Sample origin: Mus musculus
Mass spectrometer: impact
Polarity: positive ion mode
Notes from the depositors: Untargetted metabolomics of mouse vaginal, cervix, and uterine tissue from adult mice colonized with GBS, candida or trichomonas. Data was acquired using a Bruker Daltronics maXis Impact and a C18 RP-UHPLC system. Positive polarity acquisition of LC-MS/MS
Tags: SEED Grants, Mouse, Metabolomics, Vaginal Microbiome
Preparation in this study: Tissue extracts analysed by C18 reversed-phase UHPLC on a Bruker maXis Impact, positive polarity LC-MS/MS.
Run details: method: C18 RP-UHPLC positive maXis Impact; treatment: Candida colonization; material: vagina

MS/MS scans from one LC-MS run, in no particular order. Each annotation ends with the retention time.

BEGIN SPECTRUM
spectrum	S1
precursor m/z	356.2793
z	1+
81.0707 [19] = C6H9+
84.0813 [7] = C5H10N+
95.0858 [6] = C7H11+
121.1010 [7] = C9H13+
123.1167 [57] = C9H15+
124.1200 [5]
139.1117 [12] = C9H15O+
140.1432 [21] = C9H18N+
217.1429 [10] = C11H21O4+
356.2796 [100] = C20H38NO4+ precursor
END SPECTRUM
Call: Ion C20H38NO4+, likely [M+H]+ of C20H37NO4; structure open. Likely class: Fatty Acyls. Elutes at 4.7 min.
Candidates for C20H37NO4 [M+H]+, with the chance of each: COC(=O)CCCCCCCCC(=O)OC1CC(C)(C)NC(C)(C)C1 (in silico): 0.20; not listed: 0.80

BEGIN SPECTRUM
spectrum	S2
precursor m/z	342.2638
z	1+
81.0706 [22] = C6H9+
84.0814 [9] = C5H10N+
95.0857 [6] = C7H11+
121.1006 [7] = C9H13+
123.1165 [67] = C9H15+
124.1199 [6]
139.1115 [9] = C9H15O+
140.1432 [20] = C9H18N+
203.1275 [8] = C10H19O4+
342.2639 [100] = C19H36NO4+ precursor
END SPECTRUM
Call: Composition C19H36NO4+; not identified further. Likely class: Fatty Acyls. Elutes at 4.1 min.

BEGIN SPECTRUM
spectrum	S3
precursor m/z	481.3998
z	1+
58.0678 [1]
81.0710 [1]
84.0816 [1] = C5H10N+
123.1165 [9] = C9H15+
140.1429 [37] = C9H18N+
141.1463 [4]
342.2637 [19] = C19H36NO4+
343.2672 [4]
464.3730 [2] = C28H50NO4+
481.4001 [100] = C28H53N2O4+ precursor
END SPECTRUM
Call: Composition C28H53N2O4+; not identified further. Likely class: Fatty Acyls. Elutes at 3.9 min.

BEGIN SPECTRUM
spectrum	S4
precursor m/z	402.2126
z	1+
81.0697 [3]
101.0243 [4]
102.0929 [4]
123.1160 [15] = C9H15+
145.0492 [32] = C6H9O4+
162.0757 [4]
202.1067 [100] = C9H16NO4+
203.1079 [8]
228.1227 [5] = C11H18NO4+
402.2086 [12] = C19H32NO8+ precursor
END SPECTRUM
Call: Ion C19H32NO8+, likely [M+H]+ of C19H31NO8; structure open. Likely class: Carboxylic acids and derivatives. Elutes at 2.3 min.
Candidates for C19H31NO8 [M+H]+, with the chance of each: CC1(C)CC(OC(=O)CCC(=O)O)CC(C)(C)N1CCOC(=O)CCC(=O)O (in silico): 0.22; not listed: 0.78

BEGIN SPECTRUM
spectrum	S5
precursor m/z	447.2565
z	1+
262.9173 [1]
273.1678 [1]
331.2098 [2]
332.2152 [1]
371.2030 [1] = C17H32NaO7+
375.2382 [1]
389.2509 [19]
390.2528 [4]
391.2586 [1]
447.2563 [100] = C20H40NaO9+ precursor
END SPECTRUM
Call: Ion C20H40NaO9+, likely [M+Na]+ of C20H40O9; structure open. Likely class: Carboxylic acids and derivatives. Elutes at 4.3 min.
Candidates for C20H40O9 [M+Na]+, with the chance of each: CC(O)COC(C)COC(C)COC(C)COC(C)COC(C)COCC(=O)O (in silico): 0.13; CC(CO)OCC(C)OCC(C)OCC(C)OCC(C)OCC(C)OCC(=O)O (in silico): 0.05; O=C(O)COCCCOCCCOCCCOCCCOCCCOCCCO (in silico): 0.03; not listed: 0.79

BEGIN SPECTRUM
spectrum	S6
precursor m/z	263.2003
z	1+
79.0549 [27] = C6H7+
81.0710 [29] = C6H9+
91.0541 [86] = C7H7+
93.0699 [57] = C7H9+
105.0695 [71] = C8H9+
107.0856 [27] = C8H11+
119.0848 [100] = C9H11+
131.0857 [32] = C10H11+
133.1001 [78] = C10H13+
147.1161 [34] = C11H15+
END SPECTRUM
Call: Composition C17H27O2+; not identified further. Elutes at 5.9 min.

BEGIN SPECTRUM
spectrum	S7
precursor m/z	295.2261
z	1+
81.0706 [32] = C6H9+
91.0545 [41] = C7H7+
93.0697 [57] = C7H9+
95.0858 [42] = C7H11+
105.0695 [35] = C8H9+
107.0858 [33] = C8H11+
133.0998 [31] = C10H13+
135.1162 [32] = C10H15+
151.1111 [100] = C10H15O+
179.1432 [75] = C12H19O+
END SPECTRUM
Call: Ion C18H31O3+, likely [M+H]+ of C18H30O3; structure open. Elutes at 6.7 min.

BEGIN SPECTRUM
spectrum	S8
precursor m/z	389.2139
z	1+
123.1169 [1]
215.1263 [1]
273.1690 [2]
317.1926 [1] = C14H30NaO6+
331.2087 [17]
332.2110 [3]
336.9180 [1]
364.9043 [1]
387.1964 [1]
389.2146 [100] = C17H34NaO8+ precursor
END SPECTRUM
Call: Ion C17H34NaO8+, likely [M+Na]+ of C17H34O8; structure open. Elutes at 4.0 min.
Candidates for C17H34O8 [M+Na]+, with the chance of each: CC(O)COC(C)COC(C)COC(C)COC(C)COCC(=O)O (in silico): 0.09; CC(CO)OCC(C)OCC(C)OCC(C)OCC(C)OCC(=O)O (in silico): 0.07; not listed: 0.84

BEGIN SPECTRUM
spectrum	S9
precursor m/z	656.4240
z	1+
133.0863 [1]
157.1219 [1] = C9H17O2+
184.0751 [5] = C12H10NO+
519.2621 [1]
620.4127 [1]
653.0556 [1]
653.4103 [3]
653.7194 [1]
654.4259 [1]
656.4265 [100] = C35H63NO8P+ precursor
END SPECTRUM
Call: The ion is best explained as C35H63NO8P+. Elutes at 7.7 min.

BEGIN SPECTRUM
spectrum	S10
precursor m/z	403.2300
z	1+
202.1076 [2]
313.1988 [3]
331.2081 [100] = C15H32NaO6+
332.2110 [20]
333.2123 [2]
387.2372 [2]
403.2301 [92] = C18H36NaO8+ precursor
END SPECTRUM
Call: Ion C18H36NaO8+, likely [M+Na]+ of C18H36O8; structure open. Elutes at 4.2 min.
Candidates for C18H36O8 [M+Na]+, with the chance of each: CCC(C)COCCOCCOCCOCCOCCOCCC(=O)O: 0.24; CC(O)COC(C)COC(C)COC(C)COC(C)COCCC(=O)O: 0.23; CCCCCOCCOCCOCCOCCOCCOCCC(=O)O: 0.04; not listed: 0.49

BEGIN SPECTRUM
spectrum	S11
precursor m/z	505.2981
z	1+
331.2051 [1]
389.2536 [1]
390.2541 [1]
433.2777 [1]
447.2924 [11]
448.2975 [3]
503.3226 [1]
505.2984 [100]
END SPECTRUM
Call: Ion C23H46NaO10+, likely [M+Na]+ of C23H46O10; structure open. Elutes at 4.7 min.
Candidates for C23H46O10 [M+Na]+, with the chance of each: CC(O)COC(C)COC(C)COC(C)COC(C)COC(C)COC(C)COCC(=O)O (in silico): 0.12; CC(CO)OCC(C)OCC(C)OCC(C)OCC(C)OCC(C)OCC(C)OCC(=O)O (in silico): 0.07; not listed: 0.81

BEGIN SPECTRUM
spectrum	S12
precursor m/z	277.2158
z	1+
79.0551 [65] = C6H7+
91.0537 [44] = C7H7+
93.0699 [100] = C7H9+
105.0452 [38]
105.0702 [36] = C8H9+
107.0857 [57] = C8H11+
119.0863 [23] = C9H11+
121.1006 [39] = C9H13+
135.1171 [63] = C10H15+
234.9498 [31]
END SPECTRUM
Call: The ion is best explained as C18H29O2+. Elutes at 6.2 min.
